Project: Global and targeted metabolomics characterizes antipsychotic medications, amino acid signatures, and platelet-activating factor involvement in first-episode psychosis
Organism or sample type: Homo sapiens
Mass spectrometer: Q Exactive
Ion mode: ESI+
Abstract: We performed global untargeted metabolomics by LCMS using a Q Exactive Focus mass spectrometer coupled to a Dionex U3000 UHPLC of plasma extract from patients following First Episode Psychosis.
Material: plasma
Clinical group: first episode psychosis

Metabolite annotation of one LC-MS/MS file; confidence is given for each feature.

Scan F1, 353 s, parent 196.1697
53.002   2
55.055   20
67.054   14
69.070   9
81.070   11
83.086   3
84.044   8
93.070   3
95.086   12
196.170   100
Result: Assigned ions: 67.054 C5H7+, 55.055 C4H7+. Ion formula C12H22NO+; adduct and structure open. (p = 1.00)

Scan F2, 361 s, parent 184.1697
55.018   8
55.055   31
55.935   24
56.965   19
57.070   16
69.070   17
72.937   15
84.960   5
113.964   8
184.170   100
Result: Ion formula C11H22NO+; adduct and structure open. (p = 0.98)

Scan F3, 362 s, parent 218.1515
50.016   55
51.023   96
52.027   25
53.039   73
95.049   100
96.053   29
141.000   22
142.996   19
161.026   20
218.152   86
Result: Ion formula C12H21NNaO+; adduct and structure open. Another ion of the same compound would help confirm this. (p = 0.96)

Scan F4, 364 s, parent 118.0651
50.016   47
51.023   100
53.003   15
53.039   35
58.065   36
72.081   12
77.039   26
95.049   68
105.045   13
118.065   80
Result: Fragment formulas: 77.039 C6H5+, 53.039 C4H5+, 51.023 C4H3+. Ion formula C8H8N+; adduct and structure open. (p = 0.99)

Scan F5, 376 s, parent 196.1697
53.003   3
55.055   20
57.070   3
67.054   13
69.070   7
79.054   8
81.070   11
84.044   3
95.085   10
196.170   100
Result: Main product ions: 81.070 C6H9+, 67.054 C5H7+, 55.055 C4H7+. C12H22NO+; most likely C12H21NO as [M+H]+. No structure assigned. (p = 0.74).
Ranked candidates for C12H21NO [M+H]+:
  0.16 5-[(E)-oct-1-enyl]pyrrolidin-2-one, CCCCCCC=CC1CCC(=O)N1
  0.84 something else

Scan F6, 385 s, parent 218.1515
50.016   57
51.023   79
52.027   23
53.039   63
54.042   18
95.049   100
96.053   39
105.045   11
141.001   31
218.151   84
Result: Ion formula C12H21NNaO+; adduct and structure open. Another ion of the same compound would help confirm this. (p = 0.97)

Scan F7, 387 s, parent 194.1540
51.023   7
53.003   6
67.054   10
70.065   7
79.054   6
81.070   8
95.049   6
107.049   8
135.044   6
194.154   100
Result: Peaks explained: 107.049 C7H7O+, 81.070 C6H9+, 67.054 C5H7+. Best ion formula, uncertain: C12H20NO+. (p = 0.75)

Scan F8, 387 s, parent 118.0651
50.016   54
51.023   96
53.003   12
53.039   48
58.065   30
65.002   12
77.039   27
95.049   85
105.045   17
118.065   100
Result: Ion formula C8H8N+; adduct and structure open. (p = 0.99)

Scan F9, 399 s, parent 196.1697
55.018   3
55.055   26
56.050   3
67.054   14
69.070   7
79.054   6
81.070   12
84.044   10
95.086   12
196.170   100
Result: Peaks explained: 95.086 C7H11+, 81.070 C6H9+, 67.054 C5H7+, 55.055 C4H7+. C12H22NO+; most likely C12H21NO as [M+H]+. No structure assigned. (p = 0.74).
Ranked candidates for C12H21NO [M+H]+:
  0.16 5-[(E)-oct-1-enyl]pyrrolidin-2-one, CCCCCCC=CC1CCC(=O)N1
  0.84 something else

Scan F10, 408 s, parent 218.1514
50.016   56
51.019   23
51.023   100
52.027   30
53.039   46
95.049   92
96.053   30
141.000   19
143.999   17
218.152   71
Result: Ion formula C12H21NNaO+; adduct and structure open. Another ion of the same compound would help confirm this. (p = 0.96)

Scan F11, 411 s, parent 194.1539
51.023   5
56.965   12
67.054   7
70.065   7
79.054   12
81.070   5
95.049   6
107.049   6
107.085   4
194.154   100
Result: Ion formula C12H20NO+; adduct and structure open. (p = 0.99)

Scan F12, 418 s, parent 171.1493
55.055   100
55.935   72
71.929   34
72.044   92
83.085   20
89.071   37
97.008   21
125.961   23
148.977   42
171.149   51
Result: C9H19N2O+; most likely C9H18N2O as [M+H]+. No structure assigned. (p = 0.93).
Ranked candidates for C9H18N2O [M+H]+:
  0.30 3-Cyclohexyl-1,1-dimethylurea, CN(C)C(=O)NC1CCCCC1
  0.03 N,N,4,4,6-pentamethyl-5,6-dihydro-1,3-oxazin-2-amine, CC1CC(C)(C)N=C(N(C)C)O1
  0.67 something else

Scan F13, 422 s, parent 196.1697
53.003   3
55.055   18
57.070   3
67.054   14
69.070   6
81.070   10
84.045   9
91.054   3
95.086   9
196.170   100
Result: C12H22NO+; most likely C12H21NO as [M+H]+. No structure assigned. (p = 0.74).
Ranked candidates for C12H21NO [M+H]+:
  0.16 5-[(E)-oct-1-enyl]pyrrolidin-2-one, CCCCCCC=CC1CCC(=O)N1
  0.84 something else

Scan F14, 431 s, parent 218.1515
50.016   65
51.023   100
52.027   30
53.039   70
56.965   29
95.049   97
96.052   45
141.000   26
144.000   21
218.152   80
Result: Ion formula C12H21NNaO+; adduct and structure open. Another ion of the same compound would help confirm this. (p = 0.95)

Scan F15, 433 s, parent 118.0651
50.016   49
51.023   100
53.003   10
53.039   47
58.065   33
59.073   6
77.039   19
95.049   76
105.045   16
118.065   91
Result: Main product ions: 53.039 C4H5+, 51.023 C4H3+. Ion formula C8H8N+; adduct and structure open. (p = 0.99)

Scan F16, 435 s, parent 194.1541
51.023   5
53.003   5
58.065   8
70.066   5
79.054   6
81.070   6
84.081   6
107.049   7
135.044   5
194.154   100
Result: Ion formula C12H20NO+; adduct and structure open. (p = 0.96)

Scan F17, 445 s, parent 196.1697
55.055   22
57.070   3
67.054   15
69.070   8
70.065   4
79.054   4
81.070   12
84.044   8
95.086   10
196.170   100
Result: C12H22NO+; most likely C12H21NO as [M+H]+. No structure assigned. (p = 0.74).
Ranked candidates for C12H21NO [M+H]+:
  0.16 5-[(E)-oct-1-enyl]pyrrolidin-2-one, CCCCCCC=CC1CCC(=O)N1
  0.84 something else

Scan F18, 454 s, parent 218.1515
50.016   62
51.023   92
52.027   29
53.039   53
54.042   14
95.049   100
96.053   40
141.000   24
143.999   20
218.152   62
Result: Ion formula C12H21NNaO+; adduct and structure open. Another ion of the same compound would help confirm this. (p = 0.97)

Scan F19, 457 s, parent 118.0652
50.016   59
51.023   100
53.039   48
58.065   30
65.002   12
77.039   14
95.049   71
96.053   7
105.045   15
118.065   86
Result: Ion formula C8H8N+; adduct and structure open. (p = 0.99)

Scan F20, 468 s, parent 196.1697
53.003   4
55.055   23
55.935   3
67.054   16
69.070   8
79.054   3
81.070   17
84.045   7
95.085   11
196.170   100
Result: Main product ions: 81.070 C6H9+, 55.055 C4H7+. C12H22NO+; most likely C12H21NO as [M+H]+. No structure assigned. (p = 0.74).
Ranked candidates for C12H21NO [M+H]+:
  0.16 5-[(E)-oct-1-enyl]pyrrolidin-2-one, CCCCCCC=CC1CCC(=O)N1
  0.84 something else

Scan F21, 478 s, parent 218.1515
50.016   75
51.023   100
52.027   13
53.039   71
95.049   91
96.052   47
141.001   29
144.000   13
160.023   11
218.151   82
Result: Ion formula C12H21NNaO+; adduct and structure open. Another ion of the same compound would help confirm this. (p = 0.97)

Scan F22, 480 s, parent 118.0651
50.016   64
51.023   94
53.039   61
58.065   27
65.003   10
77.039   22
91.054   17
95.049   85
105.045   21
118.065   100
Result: Ion formula C8H8N+; adduct and structure open. (p = 0.99)

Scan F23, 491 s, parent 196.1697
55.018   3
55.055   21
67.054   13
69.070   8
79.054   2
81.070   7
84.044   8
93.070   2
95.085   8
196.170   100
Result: C12H22NO+; most likely C12H21NO as [M+H]+. No structure assigned. (p = 0.74).
Ranked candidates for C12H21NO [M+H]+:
  0.16 5-[(E)-oct-1-enyl]pyrrolidin-2-one, CCCCCCC=CC1CCC(=O)N1
  0.84 something else

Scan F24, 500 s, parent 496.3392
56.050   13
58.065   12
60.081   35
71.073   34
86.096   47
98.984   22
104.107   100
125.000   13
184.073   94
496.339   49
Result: [M+H]+ of LPC 16:0, C24H50NO7P (rule-based lipid annotation). The spectrum gives chain length, not branching or attachment site.

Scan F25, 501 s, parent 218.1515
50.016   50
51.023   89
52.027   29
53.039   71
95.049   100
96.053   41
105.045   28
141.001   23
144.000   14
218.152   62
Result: Ion formula C12H21NNaO+; adduct and structure open. Another ion of the same compound would help confirm this. (p = 0.97)

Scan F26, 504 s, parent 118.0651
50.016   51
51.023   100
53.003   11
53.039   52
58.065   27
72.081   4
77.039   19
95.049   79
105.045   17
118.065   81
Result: Peaks explained: 77.039 C6H5+, 53.039 C4H5+, 51.023 C4H3+. Ion formula C8H8N+; adduct and structure open. (p = 0.99)

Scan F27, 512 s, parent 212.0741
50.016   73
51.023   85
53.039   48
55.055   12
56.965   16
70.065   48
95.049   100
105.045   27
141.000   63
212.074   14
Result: Fragments: 141.000 C6H5O2S+, 95.049 C6H7O+, 70.065 C4H8N+, 55.055 C4H7+, 53.039 C4H5+, 51.023 C4H3+. Best ion formula, uncertain: C10H14NO2S+. (p = 0.54).
Ranked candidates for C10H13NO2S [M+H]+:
  0.44 1-(benzenesulfonyl)pyrrolidine, O=S(=O)(c1ccccc1)N1CCCC1
  0.56 something else

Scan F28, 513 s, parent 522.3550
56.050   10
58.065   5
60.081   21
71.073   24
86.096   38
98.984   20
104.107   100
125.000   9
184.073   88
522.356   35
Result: LPC 18:1, C26H52NO7P, [M+H]+; lysophosphatidylcholine by its class-specific fragments. Double-bond position and branching are not determined.

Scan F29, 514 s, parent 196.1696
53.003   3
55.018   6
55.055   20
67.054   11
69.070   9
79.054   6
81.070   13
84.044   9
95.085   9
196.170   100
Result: C12H22NO+; most likely C12H21NO as [M+H]+. No structure assigned. (p = 0.75).
Ranked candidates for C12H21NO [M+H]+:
  0.16 5-[(E)-oct-1-enyl]pyrrolidin-2-one, CCCCCCC=CC1CCC(=O)N1
  0.84 something else

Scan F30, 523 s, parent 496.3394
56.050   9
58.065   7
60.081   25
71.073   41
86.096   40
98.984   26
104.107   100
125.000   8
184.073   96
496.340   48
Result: LPC 16:0, C24H50NO7P, [M+H]+; lysophosphatidylcholine by its class-specific fragments.

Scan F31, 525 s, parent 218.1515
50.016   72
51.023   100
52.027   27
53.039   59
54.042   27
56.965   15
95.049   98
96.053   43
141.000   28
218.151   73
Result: Ion formula C12H21NNaO+; adduct and structure open. Another ion of the same compound would help confirm this. (p = 0.97)

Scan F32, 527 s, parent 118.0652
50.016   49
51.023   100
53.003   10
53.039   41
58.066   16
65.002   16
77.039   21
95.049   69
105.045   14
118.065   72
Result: Ion formula C8H8N+; adduct and structure open. (p = 0.99)

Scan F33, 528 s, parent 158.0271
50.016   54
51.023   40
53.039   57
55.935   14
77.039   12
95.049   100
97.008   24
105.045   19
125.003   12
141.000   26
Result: Tentative: Benzenesulfonamide (C6H7NO2S, [M+H]+), NS(=O)(=O)c1ccccc1, or a close isomer.

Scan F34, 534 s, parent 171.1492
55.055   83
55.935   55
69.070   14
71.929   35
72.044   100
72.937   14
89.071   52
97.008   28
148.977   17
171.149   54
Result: C9H19N2O+; most likely C9H18N2O as [M+H]+. No structure assigned. (p = 0.93).
Ranked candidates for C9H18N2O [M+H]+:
  0.30 3-Cyclohexyl-1,1-dimethylurea, CN(C)C(=O)NC1CCCCC1
  0.03 N,N,4,4,6-pentamethyl-5,6-dihydro-1,3-oxazin-2-amine, CC1CC(C)(C)N=C(N(C)C)O1
  0.67 something else

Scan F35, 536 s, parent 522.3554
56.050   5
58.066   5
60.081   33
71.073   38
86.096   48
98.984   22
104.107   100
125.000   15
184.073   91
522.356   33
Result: Fragment formulas: 184.073 C5H15NO4P+, 104.107 C5H14NO+, 86.096 C5H12N+, 60.081 C3H10N+. Level 3: LPC 18:1 | C26H52NO7P | [M+H]+.

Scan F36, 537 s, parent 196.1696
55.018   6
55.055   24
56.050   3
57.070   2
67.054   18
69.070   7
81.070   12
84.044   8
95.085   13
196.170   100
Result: Fragments: 95.085 C7H11+, 67.054 C5H7+, 55.055 C4H7+. Ion formula C12H22NO+; adduct and structure open. (p = 1.00)

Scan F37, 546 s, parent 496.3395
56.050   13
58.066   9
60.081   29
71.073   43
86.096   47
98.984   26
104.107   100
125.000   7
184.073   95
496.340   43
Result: Fragment formulas: 184.073 C5H15NO4P+, 104.107 C5H14NO+, 86.096 C5H12N+. Level 3: LPC 16:0 | C24H50NO7P | [M+H]+. The spectrum gives chain length, not branching or attachment site.

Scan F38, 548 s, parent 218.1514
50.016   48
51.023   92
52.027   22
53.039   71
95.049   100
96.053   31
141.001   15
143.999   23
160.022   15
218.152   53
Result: Ion formula C12H21NNaO+; adduct and structure open. Another ion of the same compound would help confirm this. (p = 0.97)
